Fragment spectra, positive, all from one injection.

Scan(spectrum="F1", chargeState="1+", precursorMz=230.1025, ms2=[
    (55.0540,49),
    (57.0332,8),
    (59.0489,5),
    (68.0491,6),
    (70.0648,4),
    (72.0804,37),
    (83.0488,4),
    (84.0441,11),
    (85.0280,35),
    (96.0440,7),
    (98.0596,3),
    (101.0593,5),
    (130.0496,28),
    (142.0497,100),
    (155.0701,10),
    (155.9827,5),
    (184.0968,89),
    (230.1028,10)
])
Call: Ion formula C10H16NO5+; adduct and structure open. Possibly formed in the source. Retention 111 s.
Peaks: m/z 230.1028 C10H16NO5+ precursor; m/z 184.0968 C9H14NO3+ (loss of CH2O2); m/z 155.0701 C8H11O3+ (loss of C2H5NO2); m/z 142.0497 C6H8NO3+ (loss of C4H8O2); m/z 130.0496 C5H8NO3+; m/z 101.0593 C5H9O2+; m/z 96.0440 C5H6NO+; m/z 85.0280 C4H5O2+; m/z 84.0441 C4H6NO+; m/z 83.0488 C5H7O+; m/z 72.0804 C4H10N+; m/z 70.0648 C4H8N+; m/z 68.0491 C4H6N+; m/z 59.0489 C3H7O+; m/z 57.0332 C3H5O+; m/z 55.0540 C4H7+

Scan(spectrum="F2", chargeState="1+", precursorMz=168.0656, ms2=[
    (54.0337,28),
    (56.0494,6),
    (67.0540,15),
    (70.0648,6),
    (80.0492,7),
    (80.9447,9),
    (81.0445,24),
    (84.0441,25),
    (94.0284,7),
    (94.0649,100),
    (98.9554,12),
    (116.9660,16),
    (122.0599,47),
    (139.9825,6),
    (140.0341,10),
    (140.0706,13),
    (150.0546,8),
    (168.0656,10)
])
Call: Ion formula C8H10NO3+; adduct and structure open. Retention 95 s.
Peaks: m/z 168.0656 C8H10NO3+ precursor; m/z 150.0546 C8H8NO2+ (loss of H2O); m/z 140.0706 C7H10NO2+ (loss of CO); m/z 140.0341 C6H6NO3+ (loss of C2H4); m/z 122.0599 C7H8NO+ (loss of CH2O2); m/z 94.0649 C6H8N+ (loss of C2H2O3); m/z 94.0284 C5H4NO+ (loss of C3H6O2); m/z 84.0441 C4H6NO+ (loss of C4H4O2); m/z 80.0492 C5H6N+ (loss of C3H4O3); m/z 70.0648 C4H8N+ (loss of C4H2O3); m/z 67.0540 C5H7+; m/z 56.0494 C3H6N+; m/z 54.0337 C3H4N+

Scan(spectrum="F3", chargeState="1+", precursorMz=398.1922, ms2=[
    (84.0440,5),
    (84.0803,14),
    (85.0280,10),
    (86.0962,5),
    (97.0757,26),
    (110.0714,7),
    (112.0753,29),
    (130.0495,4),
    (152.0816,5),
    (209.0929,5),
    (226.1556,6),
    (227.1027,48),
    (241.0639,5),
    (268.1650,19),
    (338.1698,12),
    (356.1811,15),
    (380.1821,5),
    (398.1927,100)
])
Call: Best ion formula, uncertain: C18H28N3O7+. Retention 103 s.
Peaks: m/z 398.1927 C18H28N3O7+ precursor; m/z 380.1821 C18H26N3O6+ (loss of H2O); m/z 356.1811 C16H26N3O6+ (loss of C2H2O); m/z 338.1698 C16H24N3O5+ (loss of C2H4O2); m/z 268.1650 C13H22N3O3+; m/z 227.1027 C10H15N2O4+; m/z 226.1556 C11H20N3O2+; m/z 152.0816 C7H10N3O+; m/z 130.0495 C5H8NO3+; m/z 112.0753 C6H10NO+; m/z 110.0714 C5H8N3+; m/z 97.0757 C5H9N2+; m/z 86.0962 C5H12N+; m/z 85.0280 C4H5O2+; m/z 84.0803 C5H10N+; m/z 84.0440 C4H6NO+

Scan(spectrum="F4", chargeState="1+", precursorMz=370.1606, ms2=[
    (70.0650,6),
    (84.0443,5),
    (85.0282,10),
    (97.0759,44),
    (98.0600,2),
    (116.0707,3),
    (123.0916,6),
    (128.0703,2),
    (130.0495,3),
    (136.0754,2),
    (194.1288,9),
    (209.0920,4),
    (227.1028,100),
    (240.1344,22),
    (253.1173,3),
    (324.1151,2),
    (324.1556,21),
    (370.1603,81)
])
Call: Best ion formula, uncertain: C16H24N3O7+. Retention 107 s.
Peaks: m/z 370.1603 C16H24N3O7+ precursor; m/z 324.1556 C15H22N3O5+ (loss of CH2O2); m/z 240.1344 C11H18N3O3+; m/z 227.1028 C10H15N2O4+; m/z 209.0920 C10H13N2O3+; m/z 194.1288 C10H16N3O+; m/z 123.0916 C7H11N2+; m/z 97.0759 C5H9N2+; m/z 85.0282 C4H5O2+; m/z 84.0443 C4H6NO+; m/z 70.0650 C4H8N+

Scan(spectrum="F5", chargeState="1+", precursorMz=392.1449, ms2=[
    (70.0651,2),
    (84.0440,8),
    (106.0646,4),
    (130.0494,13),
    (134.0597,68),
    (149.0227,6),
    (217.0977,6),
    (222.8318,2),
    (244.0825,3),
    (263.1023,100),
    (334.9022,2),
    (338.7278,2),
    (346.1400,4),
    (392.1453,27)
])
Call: Formula only (level 4): C18H21N3O7, [M+H]+. Retention 84 s.
Peaks: m/z 392.1453 C18H22N3O7+ precursor; m/z 263.1023 C13H15N2O4+; m/z 217.0977 C12H13N2O2+; m/z 149.0227 C8H5O3+; m/z 134.0597 C8H8NO+; m/z 130.0494 C5H8NO3+; m/z 84.0440 C4H6NO+

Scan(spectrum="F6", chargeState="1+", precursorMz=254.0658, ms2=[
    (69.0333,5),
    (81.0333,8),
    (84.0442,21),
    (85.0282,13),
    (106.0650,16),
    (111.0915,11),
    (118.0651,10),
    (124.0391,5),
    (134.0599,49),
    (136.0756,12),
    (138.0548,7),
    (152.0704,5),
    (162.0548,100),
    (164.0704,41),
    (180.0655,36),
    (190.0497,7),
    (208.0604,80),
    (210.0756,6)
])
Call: Ion formula C11H12NO6+; adduct and structure open. Retention 116 s.
Peaks: m/z 210.0756 C10H12NO4+ (loss of CO2); m/z 208.0604 C10H10NO4+ (loss of CH2O2); m/z 190.0497 C10H8NO3+ (loss of CH2O2 + H2O); m/z 180.0655 C9H10NO3+ (loss of C2H2O3); m/z 164.0704 C9H10NO2+ (loss of C2H2O4); m/z 162.0548 C9H8NO2+ (loss of C2H4O4); m/z 152.0704 C8H10NO2+; m/z 138.0548 C7H8NO2+; m/z 136.0756 C8H10NO+; m/z 134.0599 C8H8NO+; m/z 124.0391 C6H6NO2+; m/z 118.0651 C8H8N+; m/z 106.0650 C7H8N+; m/z 85.0282 C4H5O2+; m/z 84.0442 C4H6NO+; m/z 81.0333 C5H5O+; m/z 69.0333 C4H5O+

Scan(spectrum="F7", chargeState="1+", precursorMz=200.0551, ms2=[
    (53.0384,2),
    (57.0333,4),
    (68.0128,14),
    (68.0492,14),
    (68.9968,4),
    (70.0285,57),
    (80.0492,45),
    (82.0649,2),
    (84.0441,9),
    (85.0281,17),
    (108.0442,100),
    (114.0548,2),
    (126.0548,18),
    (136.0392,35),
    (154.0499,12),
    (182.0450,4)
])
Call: Ion C8H10NO5+, likely [M+H]+ of C8H9NO5; structure open. Retention 104 s.
Peaks: m/z 182.0450 C8H8NO4+ (loss of H2O); m/z 154.0499 C7H8NO3+ (loss of CH2O2); m/z 136.0392 C7H6NO2+ (loss of CH2O2 + H2O); m/z 126.0548 C6H8NO2+ (loss of C2H2O3); m/z 108.0442 C6H6NO+ (loss of C2H4O4); m/z 85.0281 C4H5O2+; m/z 84.0441 C4H6NO+; m/z 80.0492 C5H6N+; m/z 70.0285 C3H4NO+; m/z 68.0492 C4H6N+; m/z 68.0128 C3H2NO+
Structure candidates for C8H9NO5 [M+H]+, most likely first: 36% Clavulanic acid, O=C(O)C1C(=CCO)OC2CC(=O)N21; 14% 2-[6-(carboxymethyl)-2H-1,4-oxazin-3-yl]acetic acid, O=C(O)CC1=CN=C(CC(=O)O)CO1; 9% 2-(prop-2-ynoylamino)pentanedioic acid, C#CC(=O)NC(CCC(=O)O)C(=O)O; 7% O=CC=C1NC(CCC(=O)O)C(=O)O1; 34% other

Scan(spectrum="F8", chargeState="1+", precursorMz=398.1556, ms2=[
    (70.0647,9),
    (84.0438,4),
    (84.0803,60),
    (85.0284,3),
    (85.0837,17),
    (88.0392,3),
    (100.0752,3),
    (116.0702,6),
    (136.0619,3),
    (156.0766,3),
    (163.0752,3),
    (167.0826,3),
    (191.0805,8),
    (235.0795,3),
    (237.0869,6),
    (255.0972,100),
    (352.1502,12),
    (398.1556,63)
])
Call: Formula only (level 4): C17H23N3O8, [M+H]+. Retention 85 s.
Peaks: m/z 398.1556 C17H24N3O8+ precursor; m/z 352.1502 C16H22N3O6+ (loss of CH2O2); m/z 255.0972 C11H15N2O5+; m/z 237.0869 C11H13N2O4+; m/z 191.0805 C10H11N2O2+; m/z 116.0702 C5H10NO2+; m/z 84.0803 C5H10N+; m/z 84.0438 C4H6NO+; m/z 70.0647 C4H8N+

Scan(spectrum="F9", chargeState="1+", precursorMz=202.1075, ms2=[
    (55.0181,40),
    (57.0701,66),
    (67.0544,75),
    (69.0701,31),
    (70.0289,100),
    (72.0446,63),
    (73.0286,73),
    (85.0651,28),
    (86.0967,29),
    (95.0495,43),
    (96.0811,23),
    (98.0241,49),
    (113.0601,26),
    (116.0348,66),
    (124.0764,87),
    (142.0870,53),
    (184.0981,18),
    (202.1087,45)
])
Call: Ion formula C9H16NO4+; adduct and structure open. Retention 116 s.
Peaks: m/z 202.1087 C9H16NO4+ precursor; m/z 142.0870 C7H12NO2+ (loss of C2H4O2); m/z 124.0764 C7H10NO+ (loss of C2H6O3); m/z 116.0348 C4H6NO3+ (loss of C5H10O); m/z 113.0601 C6H9O2+ (loss of C3H7NO2); m/z 98.0241 C4H4NO2+; m/z 96.0811 C6H10N+; m/z 95.0495 C6H7O+; m/z 86.0967 C5H12N+; m/z 85.0651 C5H9O+; m/z 73.0286 C3H5O2+; m/z 72.0446 C3H6NO+; m/z 70.0289 C3H4NO+; m/z 69.0701 C5H9+; m/z 67.0544 C5H7+; m/z 57.0701 C4H9+; m/z 55.0181 C3H3O+
Structure candidates for C9H17NO5 [M+H-H2O]+, most likely first: 23% pantothenic acid, CC(C)(CO)C(O)C(=O)NCCC(=O)O; 4% 3-[(2,5-dihydroxy-4-methylpentanoyl)amino]propanoic acid, CC(CO)CC(O)C(=O)NCCC(=O)O; 73% other

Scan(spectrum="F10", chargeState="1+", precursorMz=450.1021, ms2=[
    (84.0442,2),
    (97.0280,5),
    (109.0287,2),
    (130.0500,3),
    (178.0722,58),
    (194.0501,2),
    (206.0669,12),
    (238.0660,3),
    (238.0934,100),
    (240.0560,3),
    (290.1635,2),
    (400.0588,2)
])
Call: Ion formula C14H21N5O10P+; adduct and structure open. Class: Purine nucleotides. Retention 102 s.
Peaks: m/z 238.0934 C9H12N5O3+; m/z 206.0669 C8H8N5O2+; m/z 178.0722 C7H8N5O+; m/z 97.0280 C5H5O2+

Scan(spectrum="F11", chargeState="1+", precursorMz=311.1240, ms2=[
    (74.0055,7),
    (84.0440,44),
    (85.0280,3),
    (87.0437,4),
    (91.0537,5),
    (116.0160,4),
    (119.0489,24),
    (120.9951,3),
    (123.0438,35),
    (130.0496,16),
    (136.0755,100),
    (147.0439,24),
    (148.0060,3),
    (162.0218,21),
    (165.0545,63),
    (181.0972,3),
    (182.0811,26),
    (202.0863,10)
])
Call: [M+H]+, C14H18N2O6, NC(CCC(=O)NC(Cc1ccc(O)cc1)C(=O)O)C(=O)O, Glutamyltyrosine [level 2]. Retention 107 s.
Peaks: m/z 202.0863 C12H12NO2+; m/z 182.0811 C9H12NO3+; m/z 165.0545 C9H9O3+; m/z 147.0439 C9H7O2+; m/z 136.0755 C8H10NO+ tyrosine immonium; m/z 130.0496 C5H8NO3+; m/z 123.0438 C7H7O2+; m/z 119.0489 C8H7O+; m/z 91.0537 C7H7+ benzyl/tropylium; m/z 84.0440 C4H6NO+

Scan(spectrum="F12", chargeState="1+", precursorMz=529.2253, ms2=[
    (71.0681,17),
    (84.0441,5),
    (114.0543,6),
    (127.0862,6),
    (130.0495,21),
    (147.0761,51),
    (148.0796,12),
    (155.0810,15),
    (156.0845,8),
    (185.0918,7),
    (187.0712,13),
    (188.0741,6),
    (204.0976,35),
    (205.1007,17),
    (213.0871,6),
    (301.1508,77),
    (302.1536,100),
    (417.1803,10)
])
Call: Ion C21H33N6O10+, likely [M+H]+ of C21H32N6O10; structure open. Retention 98 s.
Peaks: m/z 301.1508 C12H21N4O5+; m/z 204.0976 C7H14N3O4+; m/z 187.0712 C7H11N2O4+; m/z 185.0918 C8H13N2O3+; m/z 155.0810 C7H11N2O2+; m/z 147.0761 C5H11N2O3+; m/z 130.0495 C5H8NO3+; m/z 127.0862 C6H11N2O+; m/z 114.0543 C5H8NO2+; m/z 84.0441 C4H6NO+
Structure candidates for C21H32N6O10 [M+H]+, most likely first: 22% CC(=O)NC(C)C(=O)NC(CC(=O)O)C(=O)N1CCCC1C(=O)NCC(=O)NC(CCC(N)=O)C(=O)O (in silico); 78% other

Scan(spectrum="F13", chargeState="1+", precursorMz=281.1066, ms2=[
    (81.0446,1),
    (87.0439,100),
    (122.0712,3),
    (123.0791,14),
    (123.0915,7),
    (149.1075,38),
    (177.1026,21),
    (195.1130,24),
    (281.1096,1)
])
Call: Formula only (level 4): C12H16N4O2S, [M+H]+. Retention 110 s.
Peaks: m/z 195.1130 C10H15N2O2+ (loss of C2H2N2S); m/z 177.1026 C10H13N2O+; m/z 149.1075 C9H13N2+; m/z 123.0915 C7H11N2+; m/z 123.0791 C6H9N3+•; m/z 87.0439 C4H7O2+

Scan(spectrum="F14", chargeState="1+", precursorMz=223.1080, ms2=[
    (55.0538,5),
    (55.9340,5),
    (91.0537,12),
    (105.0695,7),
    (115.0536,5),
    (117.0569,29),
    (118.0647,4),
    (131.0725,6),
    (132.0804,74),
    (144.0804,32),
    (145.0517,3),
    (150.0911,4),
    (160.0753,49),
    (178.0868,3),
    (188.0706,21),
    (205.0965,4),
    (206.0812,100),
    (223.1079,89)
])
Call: Ion formula C11H15N2O3+; adduct and structure open. Class: Indoles and derivatives. Retention 88 s.
Peaks: m/z 223.1079 C11H15N2O3+ precursor; m/z 206.0812 C11H12NO3+ (loss of NH3); m/z 188.0706 C11H10NO2+ (loss of H2O + NH3); m/z 160.0753 C10H10NO+ (loss of CH5NO2); m/z 150.0911 C9H12NO+ (loss of C2H3NO2); m/z 144.0804 C10H10N+ (loss of CH5NO3); m/z 132.0804 C9H10N+ (loss of C2H5NO3); m/z 117.0569 C8H7N+•; m/z 115.0536 C9H7+; m/z 105.0695 C8H9+; m/z 91.0537 C7H7+; m/z 55.0538 C4H7+

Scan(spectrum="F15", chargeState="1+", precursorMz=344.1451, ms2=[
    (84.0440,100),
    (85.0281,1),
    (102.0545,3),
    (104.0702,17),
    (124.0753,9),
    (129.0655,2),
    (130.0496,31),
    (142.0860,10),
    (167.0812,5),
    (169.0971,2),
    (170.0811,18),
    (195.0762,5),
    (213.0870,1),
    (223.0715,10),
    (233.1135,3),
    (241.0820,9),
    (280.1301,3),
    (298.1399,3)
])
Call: Ion formula C14H22N3O7+; adduct and structure open. Retention 119 s.
Peaks: m/z 241.0820 C10H13N2O5+; m/z 223.0715 C10H11N2O4+; m/z 195.0762 C9H11N2O3+; m/z 170.0811 C8H12NO3+; m/z 167.0812 C8H11N2O2+; m/z 142.0860 C7H12NO2+; m/z 130.0496 C5H8NO3+; m/z 124.0753 C7H10NO+; m/z 104.0702 C4H10NO2+; m/z 84.0440 C4H6NO+

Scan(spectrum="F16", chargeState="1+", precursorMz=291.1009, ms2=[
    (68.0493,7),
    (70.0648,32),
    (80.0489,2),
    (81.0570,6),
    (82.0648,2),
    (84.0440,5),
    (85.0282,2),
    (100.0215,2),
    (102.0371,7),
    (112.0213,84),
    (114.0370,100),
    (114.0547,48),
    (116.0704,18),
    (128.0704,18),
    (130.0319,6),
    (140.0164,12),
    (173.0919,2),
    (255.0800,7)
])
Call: Ion C11H19N2O5S+, likely [M+H]+ of C11H18N2O5S; structure open. Class: Carboxylic acids and derivatives. Retention 113 s.
Peaks: m/z 255.0800 C11H15N2O3S+ (loss of 2 H2O); m/z 140.0164 C6H6NOS+; m/z 130.0319 C5H8NOS+; m/z 128.0704 C6H10NO2+; m/z 116.0704 C5H10NO2+; m/z 114.0547 C5H8NO2+; m/z 114.0370 C5H8NS+; m/z 112.0213 C5H6NS+; m/z 102.0371 C4H8NS+; m/z 84.0440 C4H6NO+; m/z 70.0648 C4H8N+; m/z 68.0493 C4H6N+

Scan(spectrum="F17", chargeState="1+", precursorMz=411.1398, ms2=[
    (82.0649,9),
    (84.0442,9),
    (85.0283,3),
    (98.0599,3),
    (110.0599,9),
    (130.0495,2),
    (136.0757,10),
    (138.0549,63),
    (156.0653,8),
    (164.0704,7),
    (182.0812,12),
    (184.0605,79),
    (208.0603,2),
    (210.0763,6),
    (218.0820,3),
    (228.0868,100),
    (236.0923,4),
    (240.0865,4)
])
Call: Ion C18H23N2O9+; neutral C18H22N2O9, RDBE 9; structure open. Retention 105 s.
Peaks: m/z 228.0868 C10H14NO5+; m/z 210.0763 C10H12NO4+; m/z 184.0605 C8H10NO4+; m/z 182.0812 C9H12NO3+; m/z 164.0704 C9H10NO2+; m/z 156.0653 C7H10NO3+; m/z 138.0549 C7H8NO2+; m/z 136.0757 C8H10NO+; m/z 110.0599 C6H8NO+; m/z 84.0442 C4H6NO+; m/z 82.0649 C5H8N+

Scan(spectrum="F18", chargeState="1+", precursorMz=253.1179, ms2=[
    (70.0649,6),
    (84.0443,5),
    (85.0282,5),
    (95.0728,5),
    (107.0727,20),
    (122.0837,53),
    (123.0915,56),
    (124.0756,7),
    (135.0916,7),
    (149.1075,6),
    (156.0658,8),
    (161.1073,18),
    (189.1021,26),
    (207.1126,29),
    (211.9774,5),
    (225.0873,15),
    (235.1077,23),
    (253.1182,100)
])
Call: Ion formula C12H17N2O4+; adduct and structure open. Retention 113 s.
Peaks: m/z 253.1182 C12H17N2O4+ precursor; m/z 235.1077 C12H15N2O3+ (loss of H2O); m/z 225.0873 C10H13N2O4+ (loss of C2H4); m/z 207.1126 C11H15N2O2+ (loss of CH2O2); m/z 189.1021 C11H13N2O+ (loss of CH2O2 + H2O); m/z 161.1073 C10H13N2+ (loss of C2H4O4); m/z 156.0658 C7H10NO3+ (loss of C5H7NO); m/z 149.1075 C9H13N2+; m/z 135.0916 C8H11N2+; m/z 124.0756 C7H10NO+; m/z 123.0915 C7H11N2+; m/z 122.0837 C7H10N2+•; m/z 107.0727 C7H9N+•; m/z 85.0282 C4H5O2+; m/z 84.0443 C4H6NO+; m/z 70.0649 C4H8N+

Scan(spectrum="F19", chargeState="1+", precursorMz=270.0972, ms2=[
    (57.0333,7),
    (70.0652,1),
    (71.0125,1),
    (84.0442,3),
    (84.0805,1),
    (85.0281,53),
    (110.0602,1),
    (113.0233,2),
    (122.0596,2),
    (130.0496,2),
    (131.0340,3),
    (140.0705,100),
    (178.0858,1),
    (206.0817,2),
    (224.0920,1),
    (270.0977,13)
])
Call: Ion C12H16NO6+, likely [M+H]+ of C12H15NO6; structure open. Retention 105 s.
Peaks: m/z 270.0977 C12H16NO6+ precursor; m/z 140.0705 C7H10NO2+; m/z 85.0281 C4H5O2+; m/z 57.0333 C3H5O+

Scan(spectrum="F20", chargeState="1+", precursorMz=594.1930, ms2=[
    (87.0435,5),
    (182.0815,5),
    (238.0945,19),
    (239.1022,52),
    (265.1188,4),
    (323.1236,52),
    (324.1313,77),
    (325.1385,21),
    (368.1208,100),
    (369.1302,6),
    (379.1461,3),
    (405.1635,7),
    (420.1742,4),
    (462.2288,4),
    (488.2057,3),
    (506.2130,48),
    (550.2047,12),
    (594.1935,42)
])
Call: Unassigned. Retention 112 s.

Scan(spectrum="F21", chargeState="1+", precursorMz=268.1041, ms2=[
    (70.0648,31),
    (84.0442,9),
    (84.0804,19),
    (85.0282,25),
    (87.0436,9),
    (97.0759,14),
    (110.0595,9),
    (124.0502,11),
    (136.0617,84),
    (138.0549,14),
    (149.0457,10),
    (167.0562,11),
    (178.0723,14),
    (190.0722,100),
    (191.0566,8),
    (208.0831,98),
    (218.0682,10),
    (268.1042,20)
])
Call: Ion C10H14N5O4+, likely [M+H]+ of C10H13N5O4; structure open. Retention 88 s.
Peaks: m/z 268.1042 C10H14N5O4+ precursor; m/z 208.0831 C8H10N5O2+ (loss of C2H4O2); m/z 191.0566 C8H7N4O2+ (loss of C2H7NO2); m/z 190.0722 C8H8N5O+ (loss of C2H6O3); m/z 178.0723 C7H8N5O+ (loss of C3H6O3); m/z 167.0562 C6H7N4O2+; m/z 149.0457 C6H5N4O+; m/z 138.0549 C7H8NO2+; m/z 136.0617 C5H6N5+; m/z 124.0502 C5H6N3O+; m/z 110.0595 C6H8NO+; m/z 97.0759 C5H9N2+; m/z 87.0436 C4H7O2+; m/z 85.0282 C4H5O2+; m/z 84.0804 C5H10N+; m/z 84.0442 C4H6NO+; m/z 70.0648 C4H8N+

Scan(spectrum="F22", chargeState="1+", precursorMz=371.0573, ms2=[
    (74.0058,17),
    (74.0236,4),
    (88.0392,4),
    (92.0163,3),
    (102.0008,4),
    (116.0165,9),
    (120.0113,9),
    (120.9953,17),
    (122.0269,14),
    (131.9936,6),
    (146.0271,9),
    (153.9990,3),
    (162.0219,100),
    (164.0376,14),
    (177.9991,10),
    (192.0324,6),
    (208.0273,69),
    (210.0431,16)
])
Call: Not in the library, but it fragments like N,N'-Diacetyl-L-cystine (CC(=O)NC(CSSCC(NC(C)=O)C(=O)O)C(=O)O) offset by +46.0055 = +CH2O2. 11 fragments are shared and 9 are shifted. Formula C11H18N2O8S2, [M+H]+. The scaffold is a hypothesis. Retention 93 s.
Peaks: m/z 210.0431 C6H12NO5S+; m/z 208.0273 C6H10NO5S+; m/z 192.0324 C6H10NO4S+; m/z 177.9991 C5H8NO2S2+; m/z 164.0376 C5H10NO3S+; m/z 162.0219 C5H8NO3S+; m/z 153.9990 C3H8NO2S2+; m/z 146.0271 C5H8NO2S+; m/z 131.9936 C4H6NS2+; m/z 122.0269 C3H8NO2S+; m/z 120.9953 C3H5O3S+; m/z 120.0113 C3H6NO2S+; m/z 116.0165 C4H6NOS+; m/z 92.0163 C2H6NOS+; m/z 88.0392 C3H6NO2+; m/z 74.0236 C2H4NO2+; m/z 74.0058 C2H4NS+

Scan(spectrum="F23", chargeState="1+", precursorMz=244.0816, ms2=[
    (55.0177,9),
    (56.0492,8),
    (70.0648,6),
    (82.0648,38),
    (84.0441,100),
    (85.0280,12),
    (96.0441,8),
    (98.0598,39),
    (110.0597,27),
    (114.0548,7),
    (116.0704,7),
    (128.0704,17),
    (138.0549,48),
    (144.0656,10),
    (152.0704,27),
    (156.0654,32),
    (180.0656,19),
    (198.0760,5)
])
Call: Ion formula C10H14NO6+; adduct and structure open. Retention 94 s.
Peaks: m/z 198.0760 C9H12NO4+ (loss of CH2O2); m/z 180.0656 C9H10NO3+ (loss of CH2O2 + H2O); m/z 156.0654 C7H10NO3+ (loss of C3H4O3); m/z 152.0704 C8H10NO2+ (loss of C2H4O4); m/z 144.0656 C6H10NO3+; m/z 138.0549 C7H8NO2+; m/z 128.0704 C6H10NO2+; m/z 116.0704 C5H10NO2+; m/z 114.0548 C5H8NO2+; m/z 110.0597 C6H8NO+; m/z 98.0598 C5H8NO+; m/z 96.0441 C5H6NO+; m/z 85.0280 C4H5O2+; m/z 84.0441 C4H6NO+; m/z 82.0648 C5H8N+; m/z 70.0648 C4H8N+; m/z 56.0492 C3H6N+; m/z 55.0177 C3H3O+
Structure candidates for C10H13NO6 [M+H]+, most likely first: 11% 2-(2,6-dioxopiperidin-1-yl)pentanedioic acid, O=C(O)CCC(C(=O)O)N1C(=O)CCCC1=O; 89% other

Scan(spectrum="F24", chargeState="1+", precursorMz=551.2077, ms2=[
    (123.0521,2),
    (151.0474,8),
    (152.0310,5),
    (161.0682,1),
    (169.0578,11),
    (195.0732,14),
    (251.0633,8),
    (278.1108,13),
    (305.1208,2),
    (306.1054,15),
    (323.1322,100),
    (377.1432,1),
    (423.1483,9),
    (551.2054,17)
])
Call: Ion C21H32N6NaO10+, likely [M+Na]+ of C21H32N6O10; structure open. Another ion of the same compound would help confirm this. Retention 97 s.
Peaks: m/z 551.2054 C21H32N6NaO10+ precursor; m/z 423.1483 C16H24N4NaO8+; m/z 306.1054 C12H17N3NaO5+; m/z 278.1108 C11H17N3NaO4+; m/z 251.0633 C9H12N2NaO5+; m/z 195.0732 C7H12N2NaO3+; m/z 169.0578 C5H10N2NaO3+; m/z 152.0310 C5H7NNaO3+; m/z 151.0474 C5H8N2NaO2+

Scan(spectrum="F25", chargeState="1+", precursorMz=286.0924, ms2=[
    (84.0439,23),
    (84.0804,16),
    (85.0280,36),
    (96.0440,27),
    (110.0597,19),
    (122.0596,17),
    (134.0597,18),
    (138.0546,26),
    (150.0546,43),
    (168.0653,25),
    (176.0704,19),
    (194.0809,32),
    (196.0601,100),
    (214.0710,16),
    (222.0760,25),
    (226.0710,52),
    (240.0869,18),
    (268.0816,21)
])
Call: Ion formula C12H16NO7+; adduct and structure open. Retention 92 s.
Peaks: m/z 268.0816 C12H14NO6+ (loss of H2O); m/z 240.0869 C11H14NO5+ (loss of CH2O2); m/z 226.0710 C10H12NO5+ (loss of C2H4O2); m/z 222.0760 C11H12NO4+ (loss of CH2O2 + H2O); m/z 214.0710 C9H12NO5+ (loss of C3H4O2); m/z 196.0601 C9H10NO4+ (loss of C3H6O3); m/z 194.0809 C10H12NO3+ (loss of C2H4O4); m/z 176.0704 C10H10NO2+; m/z 168.0653 C8H10NO3+; m/z 150.0546 C8H8NO2+; m/z 138.0546 C7H8NO2+; m/z 134.0597 C8H8NO+; m/z 122.0596 C7H8NO+; m/z 110.0597 C6H8NO+; m/z 96.0440 C5H6NO+; m/z 85.0280 C4H5O2+; m/z 84.0804 C5H10N+; m/z 84.0439 C4H6NO+

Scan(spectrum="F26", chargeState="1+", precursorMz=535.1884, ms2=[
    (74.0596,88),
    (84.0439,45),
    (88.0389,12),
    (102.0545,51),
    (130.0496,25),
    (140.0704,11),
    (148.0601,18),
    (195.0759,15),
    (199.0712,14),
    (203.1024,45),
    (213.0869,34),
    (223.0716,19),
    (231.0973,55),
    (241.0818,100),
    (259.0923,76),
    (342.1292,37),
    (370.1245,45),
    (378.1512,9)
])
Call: Ion C20H31N4O13+, likely [M+H]+ of C20H30N4O13; structure open. Class: Polypeptides. Retention 84 s.
Peaks: m/z 370.1245 C15H20N3O8+; m/z 342.1292 C14H20N3O7+; m/z 259.0923 C10H15N2O6+; m/z 241.0818 C10H13N2O5+; m/z 231.0973 C9H15N2O5+; m/z 223.0716 C10H11N2O4+; m/z 213.0869 C9H13N2O4+; m/z 203.1024 C8H15N2O4+; m/z 199.0712 C8H11N2O4+; m/z 195.0759 C9H11N2O3+; m/z 148.0601 C5H10NO4+; m/z 140.0704 C7H10NO2+; m/z 130.0496 C5H8NO3+; m/z 102.0545 C4H8NO2+; m/z 88.0389 C3H6NO2+; m/z 84.0439 C4H6NO+; m/z 74.0596 C3H8NO+

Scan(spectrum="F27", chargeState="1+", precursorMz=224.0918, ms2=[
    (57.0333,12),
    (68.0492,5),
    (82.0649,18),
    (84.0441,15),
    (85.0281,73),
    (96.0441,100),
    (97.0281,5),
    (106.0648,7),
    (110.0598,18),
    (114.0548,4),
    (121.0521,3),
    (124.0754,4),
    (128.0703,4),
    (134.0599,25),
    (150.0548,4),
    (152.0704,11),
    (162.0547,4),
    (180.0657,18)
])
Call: Ion formula C11H14NO4+; adduct and structure open. Retention 118 s.
Peaks: m/z 180.0657 C9H10NO3+ (loss of C2H4O); m/z 152.0704 C8H10NO2+ (loss of C3H4O2); m/z 150.0548 C8H8NO2+ (loss of C3H6O2); m/z 134.0599 C8H8NO+ (loss of C3H6O3); m/z 128.0703 C6H10NO2+ (loss of C5H4O2); m/z 124.0754 C7H10NO+; m/z 110.0598 C6H8NO+; m/z 106.0648 C7H8N+; m/z 97.0281 C5H5O2+; m/z 96.0441 C5H6NO+; m/z 85.0281 C4H5O2+; m/z 84.0441 C4H6NO+; m/z 82.0649 C5H8N+; m/z 68.0492 C4H6N+; m/z 57.0333 C3H5O+

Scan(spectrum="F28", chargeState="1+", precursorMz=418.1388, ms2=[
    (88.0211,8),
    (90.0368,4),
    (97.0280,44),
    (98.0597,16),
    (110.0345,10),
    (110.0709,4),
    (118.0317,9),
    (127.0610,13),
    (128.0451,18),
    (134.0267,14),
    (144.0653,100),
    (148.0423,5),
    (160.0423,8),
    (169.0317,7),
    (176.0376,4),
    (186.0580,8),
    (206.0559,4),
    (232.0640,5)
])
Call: Ion C15H24N5O7S+, likely [M+H]+ of C15H23N5O7S; structure open. Retention 113 s.
Peaks: m/z 232.0640 C9H14NO4S+; m/z 206.0559 C9H8N3O3+; m/z 186.0580 C8H12NO2S+; m/z 176.0376 C6H10NO3S+; m/z 169.0317 C8H9O2S+; m/z 160.0423 C6H10NO2S+; m/z 148.0423 C5H10NO2S+; m/z 144.0653 C6H10NO3+; m/z 134.0267 C4H8NO2S+; m/z 128.0451 C4H6N3O2+; m/z 127.0610 C4H7N4O+; m/z 118.0317 C4H8NOS+; m/z 110.0709 C5H8N3+; m/z 110.0345 C4H4N3O+; m/z 98.0597 C5H8NO+; m/z 97.0280 C5H5O2+; m/z 90.0368 C3H8NS+; m/z 88.0211 C3H6NS+
Structure candidates for C15H23N5O7S [M+H]+, most likely first: 19% CC(=O)NC(CCSCC1OC(n2cnc(C(N)=O)c2N)C(O)C1O)C(=O)O (in silico); 81% other

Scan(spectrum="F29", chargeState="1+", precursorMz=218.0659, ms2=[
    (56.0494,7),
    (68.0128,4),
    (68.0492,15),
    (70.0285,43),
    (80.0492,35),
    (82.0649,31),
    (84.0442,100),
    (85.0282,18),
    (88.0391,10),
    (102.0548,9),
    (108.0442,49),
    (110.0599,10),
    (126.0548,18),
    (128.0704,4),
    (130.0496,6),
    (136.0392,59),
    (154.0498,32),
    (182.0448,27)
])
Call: Ion C8H12NO6+, likely [M+H]+ of C8H11NO6; structure open. Class: Carboxylic acids and derivatives. Retention 104 s.
Peaks: m/z 182.0448 C8H8NO4+ (loss of 2 H2O); m/z 154.0498 C7H8NO3+ (loss of CH2O2 + H2O); m/z 136.0392 C7H6NO2+ (loss of CH6O4); m/z 130.0496 C5H8NO3+ (loss of C3H4O3); m/z 128.0704 C6H10NO2+ (loss of C2H2O4); m/z 126.0548 C6H8NO2+ (loss of C2H4O4); m/z 110.0599 C6H8NO+; m/z 108.0442 C6H6NO+; m/z 102.0548 C4H8NO2+; m/z 88.0391 C3H6NO2+; m/z 85.0282 C4H5O2+; m/z 84.0442 C4H6NO+; m/z 82.0649 C5H8N+; m/z 80.0492 C5H6N+; m/z 70.0285 C3H4NO+; m/z 68.0492 C4H6N+; m/z 68.0128 C3H2NO+; m/z 56.0494 C3H6N+
Structure candidates for C8H11NO6 [M+H]+, most likely first: 12% O=C(O)C=CNC(CCC(=O)O)C(=O)O (in silico); 88% other

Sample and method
Organism or sample type: Amycolatopsis japonicum
MS platform: Orbitrap ID-X
Preparation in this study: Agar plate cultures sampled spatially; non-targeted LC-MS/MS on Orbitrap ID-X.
Study design: Spatial metabolomics of Amycolatopsis japonicum on agar plates interacting with different soil bacterial strains. The design compares a strain with a deletion of the EDDS biosynthesis gene with a strain of Sp44 as interaction partners, sampled at several positions on the plate.
Sample metadata: setting: agar plate
Project: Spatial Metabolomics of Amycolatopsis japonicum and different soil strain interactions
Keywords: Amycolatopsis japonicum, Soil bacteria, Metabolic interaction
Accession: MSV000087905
